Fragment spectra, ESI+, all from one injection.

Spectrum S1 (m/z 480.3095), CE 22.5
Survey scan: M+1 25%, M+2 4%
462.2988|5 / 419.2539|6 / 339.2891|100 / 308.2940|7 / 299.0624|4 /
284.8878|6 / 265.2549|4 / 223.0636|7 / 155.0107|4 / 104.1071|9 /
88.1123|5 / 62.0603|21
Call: LPE 18:1, C23H46NO7P, [M+H]+; lysophosphatidylethanolamine by its class-specific fragments. Double-bond position and branching are not determined. Eluted at 2.2 min.
Peak assignments: 62.0603 C2H8NO+; 88.1123 C5H14N+; 155.0107 C3H8O5P+; 308.2940 C20H38NO+; 339.2891 C21H39O3+; 419.2539 C21H40O6P+; 462.2988 C23H45NO6P+

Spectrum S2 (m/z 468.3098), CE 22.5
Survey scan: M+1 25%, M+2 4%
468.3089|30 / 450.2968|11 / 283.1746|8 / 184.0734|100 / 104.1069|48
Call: [M+H]+ of LPC 14:0, C22H46NO7P (rule-based lipid annotation). The spectrum gives chain length, not branching or attachment site. Eluted at 1.3 min.
Peak assignments: 104.1069 C5H14NO+; 184.0734 C5H15NO4P+; 450.2968 C22H45NO6P+; 468.3089 C22H47NO7P+ (precursor)

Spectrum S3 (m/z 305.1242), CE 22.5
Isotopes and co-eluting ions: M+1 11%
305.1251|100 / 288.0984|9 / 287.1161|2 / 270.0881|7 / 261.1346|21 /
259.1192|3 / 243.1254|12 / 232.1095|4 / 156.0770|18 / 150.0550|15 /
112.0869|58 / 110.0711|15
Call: Ion C14H17N4O4+, likely [M+H]+ of C14H16N4O4; structure open. Class: Carboxylic acids and derivatives. Eluted at 0.6 min.
Peak assignments: 110.0711 C5H8N3+; 112.0869 C5H10N3+; 150.0550 C8H8NO2+; 156.0770 C6H10N3O2+; 243.1254 C13H15N4O+; 259.1192 C13H15N4O2+; 261.1346 C13H17N4O2+; 270.0881 C14H12N3O3+; 288.0984 C14H14N3O4+; 305.1251 C14H17N4O4+ (precursor)
Structure candidates for C14H16N4O4 [M+H]+, most likely first: Histamine-betaxanthin, O=C(O)C1=CC(=CC=NCCc2cnc[nH]2)CC(C(=O)O)N1 (0.28); Cc1ncc(CO)c(C2NC(C(=O)O)Cc3[nH]cnc32)c1O (0.07); Cc1ncc(CO)c(C=NC(Cc2cnc[nH]2)C(=O)O)c1O (0.06); other (0.59)

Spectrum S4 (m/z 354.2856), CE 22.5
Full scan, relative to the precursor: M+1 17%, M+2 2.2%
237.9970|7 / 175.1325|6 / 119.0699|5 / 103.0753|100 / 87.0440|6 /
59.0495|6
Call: Ion C17H40NO6+, likely [M+NH4]+ of C17H36O6; structure open. Class: Organooxygen compounds. Eluted at 2.3 min.
Peak assignments: 59.0495 C3H7O+; 87.0440 C4H7O2+; 103.0753 C5H11O2+; 119.0699 C5H11O3+; 175.1325 C9H19O3+
Structure candidates for C17H36O6 [M+NH4]+, most likely first: CCCCOCCOCCOCOCCOCCOCCCC (0.28); other (0.72)

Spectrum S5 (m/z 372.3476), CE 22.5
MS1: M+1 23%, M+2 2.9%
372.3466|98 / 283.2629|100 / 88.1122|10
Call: Tentative composition C22H46NO3+. Eluted at 2.0 min.
Peak assignments: 88.1122 C5H14N+; 283.2629 C18H35O2+; 372.3466 C22H46NO3+ (precursor)
Structure candidates for C22H46NO3 [M]+, most likely first: 2-hexadecanoyloxyethyl-(2-hydroxyethyl)-dimethylazanium, CCCCCCCCCCCCCCCC(=O)OCC[N+](C)(C)CCO (0.16); other (0.84)

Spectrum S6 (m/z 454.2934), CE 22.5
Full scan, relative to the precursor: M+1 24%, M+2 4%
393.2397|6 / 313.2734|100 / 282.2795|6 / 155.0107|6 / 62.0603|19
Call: Level 3: LPE 16:0 | C21H44NO7P | [M+H]+. The spectrum gives chain length, not branching or attachment site. Eluted at 2.0 min.
Peak assignments: 62.0603 C2H8NO+; 155.0107 C3H8O5P+; 282.2795 C18H36NO+; 313.2734 C19H37O3+; 393.2397 C19H38O6P+

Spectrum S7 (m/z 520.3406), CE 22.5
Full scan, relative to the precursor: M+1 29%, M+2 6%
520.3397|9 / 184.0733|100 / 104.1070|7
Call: [M+H]+ of LPC 18:2, C26H50NO7P (rule-based lipid annotation). Eluted at 1.5 min.
Peak assignments: 104.1070 C5H14NO+; 184.0733 C5H15NO4P+; 520.3397 C26H51NO7P+ (precursor)

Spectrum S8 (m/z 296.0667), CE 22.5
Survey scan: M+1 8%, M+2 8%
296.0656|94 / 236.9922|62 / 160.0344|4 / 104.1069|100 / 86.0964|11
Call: Glycero-3-phosphocholine, C[N+](C)(C)CCOP(=O)([O-])OCC(O)CO; C8H20NO6P, [M+K]+. No standard was run. Class: Glycerophospholipids. Eluted at 0.7 min.
Peak assignments: 86.0964 C5H12N+; 104.1069 C5H14NO+ choline; 236.9922 C5H11KO6P+ (piece *CCOP(=O)([O-])OCC(O)CO); 296.0656 C8H20KNO6P+ (precursor)
Structure candidates for C8H20NO6P [M+K]+, most likely first: Glycero-3-phosphocholine, C[N+](C)(C)CCOP(=O)([O-])OCC(O)CO (0.95); other (0.05)

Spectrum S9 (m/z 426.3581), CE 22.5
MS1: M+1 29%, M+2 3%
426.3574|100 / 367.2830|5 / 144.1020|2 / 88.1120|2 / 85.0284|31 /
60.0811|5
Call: Fragments are those of a acylcarnitine. Mass fits CAR 18:1, C25H47NO4, as [M+H]+. Eluted at 2.1 min.
Peak assignments: 60.0811 C3H10N+; 85.0284 C4H5O2+; 88.1120 C5H14N+; 144.1020 C7H14NO2+; 367.2830 C22H39O4+; 426.3574 C25H48NO4+ (precursor)

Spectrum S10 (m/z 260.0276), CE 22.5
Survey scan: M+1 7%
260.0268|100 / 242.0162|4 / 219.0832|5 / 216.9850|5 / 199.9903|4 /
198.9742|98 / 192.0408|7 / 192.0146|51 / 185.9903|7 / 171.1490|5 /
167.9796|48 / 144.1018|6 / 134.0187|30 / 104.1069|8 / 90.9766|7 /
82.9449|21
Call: Unknown. Eluted at 0.7 min.

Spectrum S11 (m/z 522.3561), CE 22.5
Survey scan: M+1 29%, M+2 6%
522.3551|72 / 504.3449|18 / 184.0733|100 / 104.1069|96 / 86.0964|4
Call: Level 3: LPC 18:1 | C26H52NO7P | [M+H]+. Double-bond position and branching are not determined. Eluted at 2.1 min.
Peak assignments: 86.0964 C5H12N+; 104.1069 C5H14NO+; 184.0733 C5H15NO4P+; 504.3449 C26H51NO6P+; 522.3551 C26H53NO7P+ (precursor)

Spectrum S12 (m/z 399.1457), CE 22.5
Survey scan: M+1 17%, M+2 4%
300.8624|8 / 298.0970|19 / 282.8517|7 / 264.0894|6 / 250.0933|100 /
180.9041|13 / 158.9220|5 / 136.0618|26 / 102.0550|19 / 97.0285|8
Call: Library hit: S-adenosyl-L-methionine; C15H23N6O5S; [M]+; C[S+](CCC(N)C(=O)O)CC1OC(n2cnc3c(N)ncnc32)C(O)C1O. Stereochemistry is not determined. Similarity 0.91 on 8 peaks. Eluted at 1.1 min.
Peak assignments: 97.0285 C5H5O2+; 102.0550 C4H8NO2+ (piece *CCC(N)C(=O)O); 136.0618 C5H6N5+ protonated adenine; 250.0933 C10H12N5O3+ (piece *CC1OC(n2cnc3c(N)ncnc32)C(O)C1O); 298.0970 C11H16N5O3S+

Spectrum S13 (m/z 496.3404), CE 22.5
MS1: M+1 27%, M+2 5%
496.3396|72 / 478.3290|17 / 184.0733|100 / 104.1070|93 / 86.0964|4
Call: Level 3: LPC 16:0 | C24H50NO7P | [M+H]+. Eluted at 1.9 min.
Peak assignments: 86.0964 C5H12N+; 104.1070 C5H14NO+; 184.0733 C5H15NO4P+; 478.3290 C24H49NO6P+; 496.3396 C24H51NO7P+ (precursor)

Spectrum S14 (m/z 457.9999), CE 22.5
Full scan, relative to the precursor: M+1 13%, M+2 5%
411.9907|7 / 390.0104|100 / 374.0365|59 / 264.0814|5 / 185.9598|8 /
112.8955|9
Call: No confident match or formula. Eluted at 0.7 min.

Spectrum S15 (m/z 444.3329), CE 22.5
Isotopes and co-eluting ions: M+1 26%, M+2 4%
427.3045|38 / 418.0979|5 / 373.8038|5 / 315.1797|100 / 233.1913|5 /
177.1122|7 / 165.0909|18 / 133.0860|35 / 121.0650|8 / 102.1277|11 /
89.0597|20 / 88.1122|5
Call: Composition C24H46NO6+; not identified further. Class: Benzene and substituted derivatives. Eluted at 1.5 min.
Peak assignments: 121.0650 C8H9O+; 165.0909 C10H13O2+; 233.1913 C16H25O+; 315.1797 C16H27O6+; 427.3045 C24H43O6+

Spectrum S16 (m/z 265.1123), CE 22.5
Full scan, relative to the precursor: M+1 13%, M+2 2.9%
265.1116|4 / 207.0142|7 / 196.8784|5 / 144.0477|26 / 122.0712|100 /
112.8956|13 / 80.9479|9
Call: Composition C12H17N4OS+; not identified further. Class: Diazines. Eluted at 0.7 min.
Peak assignments: 122.0712 C6H8N3+; 144.0477 C6H10NOS+; 265.1116 C12H17N4OS+ (precursor)

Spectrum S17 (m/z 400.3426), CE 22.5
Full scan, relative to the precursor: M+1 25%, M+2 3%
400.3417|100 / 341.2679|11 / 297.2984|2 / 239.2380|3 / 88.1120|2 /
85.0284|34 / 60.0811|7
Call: Composition C23H46NO4+; not identified further. Class: Fatty Acyls. Eluted at 1.8 min.
Peak assignments: 60.0811 C3H10N+; 85.0284 C4H5O2+; 88.1120 C5H14N+; 239.2380 C16H31O+; 341.2679 C20H37O4+; 400.3417 C23H46NO4+ (precursor)

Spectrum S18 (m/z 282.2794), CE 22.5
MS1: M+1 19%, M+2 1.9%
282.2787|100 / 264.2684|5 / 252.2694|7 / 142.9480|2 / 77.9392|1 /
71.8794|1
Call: Composition C18H36NO+; not identified further. Eluted at 1.7 min.
Peak assignments: 252.2694 C17H34N+; 264.2684 C18H34N+; 282.2787 C18H36NO+ (precursor)

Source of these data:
Sample origin: Homo sapiens
Acquired on: Thermo Q Exactive Orbitrap
Study design: Monophasic lipid extraction was characterised in HepG2 cancer cells. Cells were treated with a desaturase inhibitor for 24 h and compared with untreated controls to see changes in lipid families.
This injection: time: 24 h; strain: HepG2; method: Reversed phase; Acquity CSH C18 (100 x 2.1mm, 1.7um); treatment: untreated control; material: HepG2 cells
Title: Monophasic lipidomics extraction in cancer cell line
